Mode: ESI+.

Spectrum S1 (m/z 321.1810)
intense (over 40%): 150.0550 [C8H8NO2+ (C9H17NO2 lost)], 289.1548 [C16H21N2O3+ (CH4O lost)]. moderate (10 to 40%): 97.0648 [C6H9O+], 108.0444 [C6H6NO+], 122.0601 [C7H8NO+ (C10H17NO3 lost)], 138.0914 [C8H12NO+ (C9H13NO3 lost)], 140.1070 [C8H14NO+ (C9H11NO3 lost)], 152.0707 [C8H10NO2+ (C9H15NO2 lost)], 164.0706 [C9H10NO2+ (C8H15NO2 lost)], 230.1178 [C14H16NO2+ (C3H9NO2 lost)], 244.1334 [C15H18NO2+ (C2H7NO2 lost)], 257.1538, 272.1282 [C16H18NO3+ (CH7NO lost)], 275.1642, 303.1597, 304.1543 [C17H22NO4+ (NH3 lost)]. faint (up to 10%): 95.0856 [C7H11+], 145.1013 [C11H13+ (C6H12N2O4 lost)], 173.0963 [C12H13O+ (C5H12N2O3 lost)], 243.1382 [C16H19O2+ (CH6N2O2 lost)], 261.1500, 285.1487.
The ion is C17H25N2O4+. RT 6.8 min.

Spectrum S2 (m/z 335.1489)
intense (over 40%): 243.1381 [C16H19O2+ (C2H4O4 lost)], 271.1334 [C17H19O3+ (CH2O2 + H2O lost)], 289.1440 [C17H21O4+ (CH2O2 lost)], 317.1392 [C18H21O5+ (H2O lost)], 317.1754, 335.1489 [C18H23O6+ (precursor)]. moderate (10 to 40%): 107.0855 [C8H11+], 124.9999, 145.1012 [C11H13+ (C7H10O6 lost)], 157.1014 [C12H13+ (C6H10O6 lost)], 159.1170 [C12H15+ (C6H8O6 lost)], 171.1169 [C13H15+ (C5H8O6 lost)], 173.0961 [C12H13O+ (C6H10O5 lost)], 183.1168 [C14H15+ (C4H8O6 lost)], 187.1119 [C13H15O+ (C5H8O5 lost)], 215.1080, 229.1225 [C15H17O2+ (C3H6O4 lost)], 257.1180 [C16H17O3+ (C2H6O3 lost)], 271.1694, 275.1288 [C16H19O4+ (C2H4O2 lost)], 299.1283 [C18H19O4+ (2 H2O lost)], 299.1647.
The ion is C18H23O6+. RT 6.2 min.

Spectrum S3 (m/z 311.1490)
intense (over 40%): 205.1224 [C13H17O2+ (C3H6O4 lost)], 233.1174 [C14H17O3+ (C2H6O3 lost)], 265.1435 [C15H21O4+ (CH2O2 lost)]. moderate (10 to 40%): 83.0493 [C5H7O+], 97.0648 [C6H9O+], 121.0648 [C8H9O+ (C8H14O5 lost)], 173.0961 [C12H13O+ (C4H10O5 lost)], 187.1117 [C13H15O+ (C3H8O5 lost)], 191.1066 [C12H15O2+ (C4H8O4 lost)], 215.1069 [C14H15O2+ (C2H8O4 lost)], 247.1328 [C15H19O3+ (CH2O2 + H2O lost)], 251.1272, 261.1122 [C15H17O4+ (CH6O2 lost)], 293.1384 [C16H21O5+ (H2O lost)], 311.1489 [C16H23O6+ (precursor)]. faint (up to 10%): 109.0648 [C7H9O+], 125.0597, 137.0597 [C8H9O2+ (C8H14O4 lost)], 159.1169 [C12H15+ (C4H8O6 lost)], 169.1011, 177.1272 [C12H17O+ (C4H6O5 lost)], 279.1212.
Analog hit: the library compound | COC(=O)C1=CC(O)C23OOC1CC2(C)CCC3C(C)C | [M+H]+ | delta +13.9793 | +O -H2. Likely C16H22O6, observed as [M+H]+. Treat the relationship as a lead only. RT 6.3 min.

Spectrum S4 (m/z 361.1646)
intense (over 40%): 315.1595 [C19H23O4+ (CH2O2 lost)], 343.1548 [C20H23O5+ (H2O lost)], 361.1646 [C20H25O6+ (precursor)]. moderate (10 to 40%): 107.0856 [C8H11+], 109.0649 [C7H9O+], 119.0856 [C9H11+], 133.1013 [C10H13+], 137.0598 [C8H9O2+], 157.1012 [C12H13+], 171.1167 [C13H15+ (C7H10O6 lost)], 199.1120 [C14H15O+ (C6H10O5 lost)], 213.1281 [C15H17O+ (C5H8O5 lost)], 227.1433 [C16H19O+ (C4H6O5 lost)], 241.1223 [C16H17O2+ (C4H8O4 lost)], 255.1381 [C17H19O2+ (C3H6O4 lost)], 269.1539 [C18H21O2+ (C2H4O4 lost)], 283.1334 [C18H19O3+ (C2H6O3 lost)], 297.1490 [C19H21O3+ (CH2O2 + H2O lost)], 301.1443 [C18H21O4+ (C2H4O2 lost)], 325.1437 [C20H21O4+ (2 H2O lost)], 343.1922, 343.2458.
The ion is C20H25O6+. RT 6.4 min.

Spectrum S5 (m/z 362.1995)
intense (over 40%): 298.2015 [C16H28NO4+ (CH4OS lost)]. moderate (10 to 40%): 110.0601 [C6H8NO+], 118.0499 [C4H8NO3+], 280.1909 [C16H26NO3+ (CH6O2S lost)], 344.1889 [C17H30NO4S+ (H2O lost)], 362.1975 [C17H32NO5S+ (precursor)]. faint (up to 10%): 100.0393 [C4H6NO2+], 128.0706 [C6H10NO2+], 192.0689 [C7H14NO3S+ (C10H18O2 lost)], 210.0794 [C7H16NO4S+ (C10H16O lost)].
Level 4: C17H32NO5S+. RT 6.2 min.

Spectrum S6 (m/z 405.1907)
intense (over 40%): 405.1906 [C22H29O7+ (precursor)]. moderate (10 to 40%): 95.0492 [C6H7O+], 105.0699 [C8H9+], 107.0855 [C8H11+], 109.0649 [C7H9O+], 119.0856 [C9H11+], 135.0805 [C9H11O+], 145.1012 [C11H13+], 157.1012 [C12H13+], 161.0964 [C11H13O+], 171.1167 [C13H15+], 173.0960 [C12H13O+], 183.1170 [C14H15+], 267.1384 [C18H19O2+ (C4H10O5 lost)], 281.1534 [C19H21O2+ (C3H8O5 lost)], 323.1646 [C21H23O3+ (CH6O4 lost)], 327.1595 [C20H23O4+ (C2H6O3 lost)], 341.1382 [C20H21O5+ (C2H8O2 lost)], 341.1755 [C21H25O4+ (CH2O2 + H2O lost)], 359.1871, 369.1696 [C22H25O5+ (2 H2O lost)], 387.1808 [C22H27O6+ (H2O lost)].
C22H29O7+; most likely C22H28O7 as [M+H]+. No structure assigned. RT 6.5 min.

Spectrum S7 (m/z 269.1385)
intense (over 40%): 167.0704 [C9H11O3+ (C5H10O2 lost)], 223.1324 [C13H19O3+ (CH2O2 lost)], 251.1276 [C14H19O4+ (H2O lost)], 269.1378 [C14H21O5+ (precursor)]. moderate (10 to 40%): 107.0856 [C8H11+ (C6H10O5 lost)], 109.0649 [C7H9O+ (C7H12O4 lost)], 121.1012 [C9H13+ (C5H8O5 lost)], 127.0754 [C7H11O2+ (C7H10O3 lost)], 135.0805 [C9H11O+ (C5H10O4 lost)], 149.0599 [C9H9O2+ (C5H12O3 lost)], 149.0962 [C10H13O+ (C4H8O4 lost)], 163.1118 [C11H15O+ (C3H6O4 lost)], 177.0911 [C11H13O2+ (C3H8O3 lost)], 191.1068 [C12H15O2+ (C2H6O3 lost)], 195.1016 [C11H15O3+ (C3H6O2 lost)], 205.1224 [C13H17O2+ (CH2O2 + H2O lost)], 209.1165 [C12H17O3+ (C2H4O2 lost)], 211.1327 [C12H19O3+ (C2H2O2 lost)], 219.1017 [C13H15O3+ (CH6O2 lost)], 233.1174 [C14H17O3+ (2 H2O lost)], 237.1113 [C13H17O4+ (CH4O lost)], 251.1639.
The ion is C14H21O5+. RT 6.2 min.

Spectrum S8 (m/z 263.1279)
intense (over 40%): 151.0755 [C9H11O2+ (C6H8O2 lost)], 217.1225 [C14H17O2+ (CH2O2 lost)], 263.1279 [C15H19O4+ (precursor)]. moderate (10 to 40%): 93.0700 [C7H9+ (C8H10O4 lost)], 105.0700 [C8H9+ (C7H10O4 lost)], 107.0856 [C8H11+ (C7H8O4 lost)], 119.0856 [C9H11+ (C6H8O4 lost)], 121.0648 [C8H9O+ (C7H10O3 lost)], 133.0648 [C9H9O+ (C6H10O3 lost)], 135.0806 [C9H11O+ (C6H8O3 lost)], 143.0857 [C11H11+ (C4H8O4 lost)], 157.1013 [C12H13+ (C3H6O4 lost)], 161.0962 [C11H13O+ (C4H6O3 lost)], 171.1169 [C13H15+ (C2H4O4 lost)], 175.1118 [C12H15O+ (C3H4O3 lost)], 189.1275 [C13H17O+ (C2H2O3 lost)], 199.1119 [C14H15O+ (CH2O2 + H2O lost)], 203.0694, 203.1066 [C13H15O2+ (C2H4O2 lost)], 235.1327 [C14H19O3+ (CO lost)], 245.1175 [C15H17O3+ (H2O lost)], 245.1538.
The ion is C15H19O4+. RT 6.3 min.

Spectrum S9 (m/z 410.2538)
intense (over 40%): 231.1382 [C15H19O2+ (C7H17NO4 lost)], 259.1331, 291.1593 [C17H23O4+ (C5H13NO2 lost)]. moderate (10 to 40%): 189.1274 [C13H17O+], 213.1276 [C15H17O+ (C7H19NO5 lost)], 217.1226 [C14H17O2+ (C8H19NO4 lost)], 263.1644 [C16H23O3+ (C6H13NO3 lost)], 392.2448. faint (up to 10%): 85.0649 [C5H9O+], 115.0754 [C6H11O2+], 163.0753 [C10H11O2+], 171.1168 [C13H15+], 175.1118 [C12H15O+], 177.0912 [C11H13O2+], 185.1326 [C14H17+], 215.1436 [C15H19O+ (C7H17NO5 lost)], 241.1225, 277.1433 [C16H21O4+ (C6H15NO2 lost)], 375.1440, 375.1816, 378.2288 [C21H32NO5+ (CH4O lost)], 393.1484.
C22H36NO6+; most likely C22H32O6 as [M+NH4]+. No structure assigned. Class: Prenol lipids. RT 6.4 min.

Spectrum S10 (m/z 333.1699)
intense (over 40%): 287.1647 [C18H23O3+ (CH2O2 lost)], 315.1596 [C19H23O4+ (H2O lost)], 333.1698 [C19H25O5+ (precursor)]. moderate (10 to 40%): 107.0856 [C8H11+], 119.0857 [C9H11+], 145.1011 [C11H13+ (C8H12O5 lost)], 157.1011 [C12H13+ (C7H12O5 lost)], 159.1170 [C12H15+ (C7H10O5 lost)], 171.1169 [C13H15+ (C6H10O5 lost)], 173.0961 [C12H13O+ (C7H12O4 lost)], 185.1328 [C14H17+ (C5H8O5 lost)], 199.1119 [C14H15O+ (C5H10O4 lost)], 213.1273 [C15H17O+ (C4H8O4 lost)], 227.1068 [C15H15O2+ (C4H10O3 lost)], 227.1431 [C16H19O+ (C3H6O4 lost)], 241.1224 [C16H17O2+ (C3H8O3 lost)], 255.1384 [C17H19O2+ (C2H6O3 lost)], 259.1332 [C16H19O3+ (C3H6O2 lost)], 269.1539 [C18H21O2+ (CH2O2 + H2O lost)], 273.1492 [C17H21O3+ (C2H4O2 lost)], 297.1488 [C19H21O3+ (2 H2O lost)], 315.1963.
The ion is C19H25O5+. RT 6.7 min.

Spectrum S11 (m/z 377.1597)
intense (over 40%): 331.1541 [C19H23O5+ (CH2O2 lost)], 359.1491 [C20H23O6+ (H2O lost)], 377.1591 [C20H25O7+ (precursor)]. moderate (10 to 40%): 109.0649 [C7H9O+], 119.0857 [C9H11+], 157.1012 [C12H13+], 183.1169 [C14H15+ (C6H10O7 lost)], 211.1122 [C15H15O+ (C5H10O6 lost)], 215.1070 [C14H15O2+ (C6H10O5 lost)], 225.1279 [C16H17O+ (C4H8O6 lost)], 243.1380 [C16H19O2+ (C4H6O5 lost)], 253.1230 [C17H17O2+ (C3H8O5 lost)], 257.1176 [C16H17O3+ (C4H8O4 lost)], 257.1541 [C17H21O2+ (C3H4O5 lost)], 267.1383 [C18H19O2+ (C2H6O5 lost)], 271.1332 [C17H19O3+ (C3H6O4 lost)], 285.1492 [C18H21O3+ (C2H4O4 lost)], 299.1286 [C18H19O4+ (C2H6O3 lost)], 313.1439 [C19H21O4+ (CH2O2 + H2O lost)], 313.1802, 341.1756, 359.1869.
The ion is C20H25O7+. RT 6.4 min.

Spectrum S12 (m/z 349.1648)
intense (over 40%): 285.1489 [C18H21O3+ (CH2O2 + H2O lost)], 303.1593 [C18H23O4+ (CH2O2 lost)], 331.1542 [C19H23O5+ (H2O lost)], 349.1647 [C19H25O6+ (precursor)]. moderate (10 to 40%): 107.0857 [C8H11+], 119.0856 [C9H11+], 157.1012 [C12H13+ (C7H12O6 lost)], 161.0961 [C11H13O+ (C8H12O5 lost)], 173.0962 [C12H13O+ (C7H12O5 lost)], 183.1169 [C14H15+ (C5H10O6 lost)], 197.1327 [C15H17+ (C4H8O6 lost)], 211.1123 [C15H15O+ (C4H10O5 lost)], 225.1279 [C16H17O+ (C3H8O5 lost)], 229.1222 [C15H17O2+ (C4H8O4 lost)], 243.1377 [C16H19O2+ (C3H6O4 lost)], 257.1538 [C17H21O2+ (C2H4O4 lost)], 271.1332 [C17H19O3+ (C2H6O3 lost)], 285.1847, 289.1440 [C17H21O4+ (C2H4O2 lost)], 313.1436 [C19H21O4+ (2 H2O lost)], 313.1799, 331.1909.
The ion is C19H25O6+. RT 6.6 min.

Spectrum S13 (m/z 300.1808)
intense (over 40%): 155.1067 [C9H15O2+ (C6H11NO3 lost)], 283.1542 [C15H23O5+ (NH3 lost)]. moderate (10 to 40%): 113.0961 [C7H13O+ (C8H13NO4 lost)], 181.0860 [C10H13O3+ (C5H13NO2 lost)], 223.1330 [C13H19O3+ (C2H7NO2 lost)], 225.1123 [C12H17O4+ (C3H9NO lost)], 265.1436 [C15H21O4+ (H2O + NH3 lost)]. faint (up to 10%): 95.0856 [C7H11+], 97.0649 [C6H9O+], 107.0856 [C8H11+ (C7H15NO5 lost)], 111.0805 [C7H11O+ (C8H15NO4 lost)], 113.0598 [C6H9O2+ (C9H17NO3 lost)], 123.0805 [C8H11O+ (C7H15NO4 lost)], 125.0962 [C8H13O+ (C7H13NO4 lost)], 129.0547 [C6H9O3+ (C9H17NO2 lost)], 153.0911 [C9H13O2+ (C6H13NO3 lost)], 163.1118 [C11H15O+ (C4H11NO4 lost)], 165.0911 [C10H13O2+ (C5H13NO3 lost)], 181.1221 [C11H17O2+ (C4H9NO3 lost)], 205.1225 [C13H17O2+ (C2H9NO3 lost)], 207.1017 [C12H15O3+ (C3H11NO2 lost)], 247.1330 [C15H19O3+ (2 H2O + NH3 lost)].
C15H26NO5+; most likely C15H22O5 as [M+NH4]+. No structure assigned. RT 6.5 min.

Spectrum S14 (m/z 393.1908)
intense (over 40%): 157.1012 [C12H13+], 173.0961 [C12H13O+], 199.1117 [C14H15O+ (C7H14O6 lost)], 241.1229 [C16H17O2+ (C5H12O5 lost)], 255.1381 [C17H19O2+ (C4H10O5 lost)], 269.1179, 269.1538 [C18H21O2+ (C3H8O5 lost)], 283.1330 [C18H19O3+ (C3H10O4 lost)], 301.1440 [C18H21O4+ (C3H8O3 lost)], 311.1645 [C20H23O3+ (CH6O4 lost)], 315.1595 [C19H23O4+ (C2H6O3 lost)], 329.1389 [C19H21O5+ (C2H8O2 lost)], 329.1751 [C20H25O4+ (CH2O2 + H2O lost)], 347.1860 [C20H27O5+ (CH2O2 lost)], 357.1702 [C21H25O5+ (2 H2O lost)], 375.1430, 375.1814 [C21H27O6+ (H2O lost)], 393.1933 [C21H29O7+ (precursor)]. moderate (10 to 40%): 107.0855 [C8H11+], 109.0649 [C7H9O+], 119.0856 [C9H11+], 145.1012 [C11H13+].
C21H29O7+; most likely C21H28O7 as [M+H]+. No structure assigned. Class: Prenol lipids. RT 6.4 min.

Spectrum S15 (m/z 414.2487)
intense (over 40%): 143.0704 [C7H11O3+], 165.0912 [C10H13O2+], 183.1017 [C10H15O3+]. moderate (10 to 40%): 83.0493 [C5H7O+], 93.0699 [C7H9+], 95.0492 [C6H7O+], 95.0856 [C7H11+], 97.0649 [C6H9O+], 107.0856 [C8H11+], 109.0648 [C7H9O+], 121.1012 [C9H13+], 123.0805 [C8H11O+], 125.0598 [C7H9O2+], 137.0962 [C9H13O+], 139.1118 [C9H15O+], 140.1070 [C8H14NO+], 179.1068 [C11H15O2+], 201.1120 [C10H17O4+], 207.1017 [C12H15O3+], 214.1438 [C11H20NO3+], 285.1849 [C19H25O2+ (C2H11NO5 lost)], 303.1953 [C19H27O3+ (C2H9NO4 lost)].
The ion is C21H36NO7+. RT 6.9 min.

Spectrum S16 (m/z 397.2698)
intense (over 40%): 279.2433 [C17H31N2O+ (C4H6O4 lost)], 397.2702 [C21H37N2O5+ (precursor)]. moderate (10 to 40%): 297.2539 [C17H33N2O2+ (C4H4O3 lost)], 379.2596 [C21H35N2O4+ (H2O lost)]. faint (up to 10%): 93.0699 [C7H9+], 95.0492 [C6H7O+], 98.0965 [C6H12N+], 107.0855 [C8H11+], 109.0648 [C7H9O+], 119.0855 [C9H11+], 135.0804 [C9H11O+], 182.1540 [C11H20NO+], 187.1119 [C13H15O+], 244.2064 [C17H26N+ (C4H11NO5 lost)], 255.1381, 273.1484, 301.1433, 315.1591, 319.1547, 333.1698, 361.1654, 379.1807.
C21H37N2O5+; most likely C21H36N2O5 as [M+H]+. No structure assigned. RT 6.2 min.

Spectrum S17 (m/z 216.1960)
intense (over 40%): 83.0857 [C6H11+ (C6H15NO2 lost)], 97.1012 [C7H13+ (C5H13NO2 lost)], 163.1482 [C12H19+ (2 H2O + NH3 lost)], 181.1587 [C12H21O+ (H2O + NH3 lost)]. moderate (10 to 40%): 81.0700 [C6H9+ (C6H17NO2 lost)], 93.0699 [C7H9+ (C5H17NO2 lost)], 95.0856 [C7H11+ (C5H15NO2 lost)], 97.0648 [C6H9O+ (C6H17NO lost)], 99.0441, 100.0474, 107.0856 [C8H11+ (C4H15NO2 lost)], 109.1012 [C8H13+ (C4H13NO2 lost)], 111.0805 [C7H11O+ (C5H15NO lost)], 121.1012 [C9H13+ (C3H13NO2 lost)], 125.0962, 156.1102, 184.1051, 198.1852 [C12H24NO+ (H2O lost)], 216.1955 [C12H26NO2+ (precursor)]. faint (up to 10%): 114.0914 [C6H12NO+ (C6H14O lost)], 123.1168 [C9H15+ (C3H11NO2 lost)], 135.1168 [C10H15+ (C2H11NO2 lost)].
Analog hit: 3-hydroxylauric acid | CCCCCCCCCC(O)CC(=O)O | [M+H]+ | delta -0.9840 | +HN -O. Ion C12H26NO2+, neutral C12H25NO2. Most simply O replaced by NH (such as acid to amide), position undetermined. The scaffold is a hypothesis. RT 6.8 min.

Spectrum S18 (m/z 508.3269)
intense (over 40%): 110.0965 [C7H12N+], 490.3169 [C28H44NO6+ (H2O lost)], 508.3279 [C28H46NO7+ (precursor)]. moderate (10 to 40%): 434.3267 [C26H44NO4+ (C2H2O3 lost)], 472.3058 [C28H42NO5+ (2 H2O lost)]. faint (up to 10%): 81.0700 [C6H9+], 93.0699 [C7H9+], 95.0492 [C6H7O+], 416.3164 [C26H42NO3+ (C2H4O4 lost)].
The ion is C28H46NO7+. RT 6.4 min.

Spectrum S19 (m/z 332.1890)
intense (over 40%): 248.1317 [C11H22NO3S+ (C5H8O lost)]. moderate (10 to 40%): 167.0891 [C10H15S+ (C6H15NO4 lost)], 169.1046 [C10H17S+ (C6H13NO4 lost)], 184.1155 [C10H18NS+ (C6H12O4 lost)], 186.1313 [C10H20NS+ (C6H10O4 lost)], 198.1490 [C11H20NO2+ (C5H10O2S lost)], 202.1261 [C10H20NOS+ (C6H10O3 lost)], 296.1681 [C16H26NO2S+ (2 H2O lost)], 332.1884 [C16H30NO4S+ (precursor)]. faint (up to 10%): 93.0699 [C7H9+], 102.0914 [C5H12NO+], 107.0857 [C8H11+], 127.0577 [C7H11S+], 133.1012 [C10H13+ (C6H17NO4S lost)], 135.1169 [C10H15+ (C6H15NO4S lost)], 141.0733 [C8H13S+ (C8H17NO4 lost)], 213.0943 [C11H17O2S+ (C5H13NO2 lost)], 230.1210 [C11H20NO2S+ (C5H10O2 lost)], 265.1072, 270.1888 [C15H28NOS+ (CH2O3 lost)], 314.1781 [C16H28NO3S+ (H2O lost)].
C16H30NO4S+; most likely C16H29NO4S as [M+H]+. No structure assigned. RT 6.9 min.

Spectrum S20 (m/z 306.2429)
intense (over 40%): 306.2428 [C19H32NO2+ (precursor)]. moderate (10 to 40%): 95.0855 [C7H11+], 109.1012 [C8H13+ (C11H19NO2 lost)], 163.1481 [C12H19+ (C7H13NO2 lost)]. faint (up to 10%): 81.0700 [C6H9+], 83.0857 [C6H11+], 84.0445 [C4H6NO+], 93.0699 [C7H9+], 98.0964 [C6H12N+], 100.0393 [C4H6NO2+], 102.0550 [C4H8NO2+], 107.0855 [C8H11+ (C11H21NO2 lost)], 119.0855 [C9H11+ (C10H21NO2 lost)], 121.1012 [C9H13+ (C10H19NO2 lost)], 123.1168 [C9H15+ (C10H17NO2 lost)], 135.1169 [C10H15+ (C9H17NO2 lost)], 149.1325 [C11H17+ (C8H15NO2 lost)], 170.1176 [C9H16NO2+ (C10H16 lost)], 181.1587 [C12H21O+ (C7H11NO lost)], 246.2217 [C17H28N+ (C2H4O2 lost)], 262.2531 [C18H32N+ (CO2 lost)], 264.2323 [C17H30NO+ (C2H2O lost)].
The ion is C19H32NO2+. RT 6.7 min.

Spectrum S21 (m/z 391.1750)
intense (over 40%): 149.0235 [C8H5O3+], 373.1653 [C21H25O6+ (H2O lost)], 391.1766 [C21H27O7+ (precursor)]. moderate (10 to 40%): 95.0492 [C6H7O+], 105.0700 [C8H9+], 107.0856 [C8H11+], 109.0649 [C7H9O+], 119.0857 [C9H11+], 225.1281 [C16H17O+ (C5H10O6 lost)], 239.1082, 239.1435 [C17H19O+ (C4H8O6 lost)], 267.1382 [C18H19O2+ (C3H8O5 lost)], 271.1334 [C17H19O3+ (C4H8O4 lost)], 281.1539 [C19H21O2+ (C2H6O5 lost)], 285.1487 [C18H21O3+ (C3H6O4 lost)], 299.1649 [C19H23O3+ (C2H4O4 lost)], 309.1488 [C20H21O3+ (CH6O4 lost)], 313.1445 [C19H21O4+ (C2H6O3 lost)], 327.1595 [C20H23O4+ (CH2O2 + H2O lost)], 331.1548 [C19H23O5+ (C2H4O2 lost)], 345.1706 [C20H25O5+ (CH2O2 lost)], 355.1544 [C21H23O5+ (2 H2O lost)].
The ion is C21H27O7+. RT 6.1 min.

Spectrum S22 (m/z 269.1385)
intense (over 40%): 111.0441 [C6H7O2+ (C8H14O3 lost)], 135.1168 [C10H15+ (C4H6O5 lost)], 209.1171 [C12H17O3+ (C2H4O2 lost)], 251.1276 [C14H19O4+ (H2O lost)], 269.1382 [C14H21O5+ (precursor)]. moderate (10 to 40%): 93.0699 [C7H9+ (C7H12O5 lost)], 107.0855 [C8H11+ (C6H10O5 lost)], 109.1012 [C8H13+ (C6H8O5 lost)], 121.1012 [C9H13+ (C5H8O5 lost)], 123.1168 [C9H15+ (C5H6O5 lost)], 127.0753 [C7H11O2+ (C7H10O3 lost)], 145.1012 [C11H13+ (C3H8O5 lost)], 163.1118 [C11H15O+ (C3H6O4 lost)], 165.0911 [C10H13O2+ (C4H8O3 lost)], 167.0704 [C9H11O3+ (C5H10O2 lost)], 173.0961 [C12H13O+ (C2H8O4 lost)], 181.1222 [C11H17O2+ (C3H4O3 lost)], 191.1066 [C12H15O2+ (C2H6O3 lost)], 205.1224 [C13H17O2+ (CH2O2 + H2O lost)], 223.1325 [C13H19O3+ (CH2O2 lost)], 233.1171 [C14H17O3+ (2 H2O lost)], 251.1641.
The ion is C14H21O5+. RT 6.6 min.

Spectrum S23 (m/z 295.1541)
intense (over 40%): 121.1012 [C9H13+ (C7H10O5 lost)], 148.1121, 175.1118 [C12H15O+ (C4H8O4 lost)], 189.1273 [C13H17O+ (C3H6O4 lost)], 217.1226 [C14H17O2+ (C2H6O3 lost)], 231.1382 [C15H19O2+ (CH2O2 + H2O lost)], 235.1325 [C14H19O3+ (C2H4O2 lost)], 249.1486 [C15H21O3+ (CH2O2 lost)], 259.1333 [C16H19O3+ (2 H2O lost)], 277.1437 [C16H21O4+ (H2O lost)], 295.1538 [C16H23O5+ (precursor)]. moderate (10 to 40%): 91.0542 [C7H7+], 105.0700 [C8H9+ (C8H14O5 lost)], 107.0856 [C8H11+ (C8H12O5 lost)], 119.0857 [C9H11+ (C7H12O5 lost)], 133.1012 [C10H13+ (C6H10O5 lost)], 171.1167 [C13H15+ (C3H8O5 lost)], 173.0962 [C12H13O+ (C4H10O4 lost)], 189.0912 [C12H13O2+ (C4H10O3 lost)], 191.1067 [C12H15O2+ (C4H8O3 lost)], 203.1066 [C13H15O2+ (C3H8O3 lost)], 263.1284 [C15H19O4+ (CH4O lost)].
C16H23O5+; most likely C16H22O5 as [M+H]+. No structure assigned. RT 6.9 min.

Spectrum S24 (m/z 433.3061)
intense (over 40%): 433.3066 [C25H41N2O4+ (precursor)]. moderate (10 to 40%): 164.1071 [C10H14NO+], 415.2958 [C25H39N2O3+ (H2O lost)]. faint (up to 10%): 93.0699 [C7H9+], 95.0492 [C6H7O+], 98.0601 [C5H8NO+], 105.0699 [C8H9+], 107.0856 [C8H11+], 109.0650 [C7H9O+], 114.0912 [C6H12NO+], 119.0856 [C9H11+], 121.1011 [C9H13+], 123.0806 [C8H11O+], 133.1012 [C10H13+], 135.0805 [C9H11O+], 145.1013 [C11H13+], 161.0960 [C11H13O+], 166.1226 [C10H16NO+], 176.1070 [C11H14NO+], 369.1752, 397.2932, 415.1839.
The ion is C25H41N2O4+. RT 6.2 min.

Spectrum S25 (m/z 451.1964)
intense (over 40%): 451.1973 [C23H31O9+ (precursor)]. moderate (10 to 40%): 83.0493 [C5H7O+], 93.0699 [C7H9+], 95.0493 [C6H7O+], 95.0857 [C7H11+], 105.0699 [C8H9+], 107.0856 [C8H11+], 109.0648 [C7H9O+], 119.0857 [C9H11+], 121.0647 [C8H9O+], 123.0805 [C8H11O+], 133.1013 [C10H13+], 135.0806 [C9H11O+], 145.1013 [C11H13+], 157.1011 [C12H13+], 161.0963 [C11H13O+], 173.0962 [C12H13O+], 187.1119 [C13H15O+], 267.1391 [C18H19O2+ (C5H12O7 lost)], 327.1605, 355.1554 [C21H23O5+ (C2H8O4 lost)], 373.1670.
The ion is C23H31O9+. RT 6.8 min.

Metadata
Source given for the study: environmental samples
Mass spectrometer: Q Exactive
This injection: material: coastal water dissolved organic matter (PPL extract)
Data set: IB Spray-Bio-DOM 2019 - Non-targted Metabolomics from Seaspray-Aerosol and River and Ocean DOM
